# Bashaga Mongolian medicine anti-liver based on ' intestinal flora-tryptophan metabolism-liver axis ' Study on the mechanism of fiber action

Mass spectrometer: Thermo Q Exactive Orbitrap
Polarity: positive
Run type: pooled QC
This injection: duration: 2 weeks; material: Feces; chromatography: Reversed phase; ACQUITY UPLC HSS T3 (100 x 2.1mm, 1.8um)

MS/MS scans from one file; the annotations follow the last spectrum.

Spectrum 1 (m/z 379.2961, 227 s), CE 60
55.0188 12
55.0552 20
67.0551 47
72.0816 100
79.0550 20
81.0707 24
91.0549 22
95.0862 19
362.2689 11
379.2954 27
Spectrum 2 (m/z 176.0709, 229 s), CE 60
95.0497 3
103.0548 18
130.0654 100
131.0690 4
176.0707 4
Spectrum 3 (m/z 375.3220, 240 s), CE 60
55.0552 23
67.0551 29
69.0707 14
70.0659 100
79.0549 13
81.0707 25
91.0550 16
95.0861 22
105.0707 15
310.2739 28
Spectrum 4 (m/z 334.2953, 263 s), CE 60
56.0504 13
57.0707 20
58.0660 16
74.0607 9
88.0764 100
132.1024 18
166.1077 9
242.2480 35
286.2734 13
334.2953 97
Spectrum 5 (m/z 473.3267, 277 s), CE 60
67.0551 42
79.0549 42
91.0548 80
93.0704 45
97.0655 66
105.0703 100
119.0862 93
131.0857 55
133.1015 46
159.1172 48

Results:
1 (379.2961): The ion is C22H39N2O3+.
Peak formulas, by exact mass: m/z 55.0188 C3H3O+ | m/z 55.0552 C4H7+ | m/z 67.0551 C5H7+ | m/z 72.0816 C4H10N+ | m/z 79.0550 C6H7+ | m/z 81.0707 C6H9+ | m/z 91.0549 C7H7+ | m/z 95.0862 C7H11+ | m/z 379.2954 precursor
2 (176.0709): The ion is C10H10NO2+. May be an in-source fragment. (p = 1.00).
Peak formulas, by exact mass: m/z 103.0548 C8H7+ loss of C2H3NO2 | m/z 130.0654 C9H8N+ loss of CH2O2 | m/z 176.0707 precursor
3 (375.3220): Ion C20H43N2O4+, likely [M+H]+ of C20H42N2O4; structure open. (p = 0.72).
Peak formulas, by exact mass: m/z 55.0552 C4H7+ | m/z 67.0551 C5H7+ | m/z 69.0707 C5H9+ | m/z 70.0659 C4H8N+ | m/z 79.0549 C6H7+ | m/z 81.0707 C6H9+ | m/z 91.0550 C7H7+ | m/z 95.0861 C7H11+ | m/z 105.0707 C8H9+
4 (334.2953): The ion is C18H40NO4+.
Peak formulas, by exact mass: m/z 56.0504 C3H6N+ | m/z 57.0707 C4H9+ | m/z 58.0660 C3H8N+ | m/z 74.0607 C3H8NO+ | m/z 88.0764 C4H10NO+ | m/z 132.1024 C6H14NO2+ | m/z 166.1077 C6H16NO4+ | m/z 334.2953 precursor
5 (473.3267): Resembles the [M+H]+ spectrum of Enoxolone (CC1(C(=O)O)CCC2(C)CCC3(C)C(=C2C1)CC(=O)C1C2(C)CCC(O)C(C)(C)C2CCC13C, m/z 471.3469); the precursor differs by +O -CH2. So [M+H]+ of C29H44O5. The scaffold is a hypothesis.
Peak formulas, by exact mass: m/z 67.0551 C5H7+ | m/z 79.0549 C6H7+ | m/z 91.0548 C7H7+ | m/z 93.0704 C7H9+ | m/z 97.0655 C6H9O+ | m/z 105.0703 C8H9+ | m/z 119.0862 C9H11+ | m/z 131.0857 C10H11+ | m/z 133.1015 C10H13+ | m/z 159.1172 C12H15+
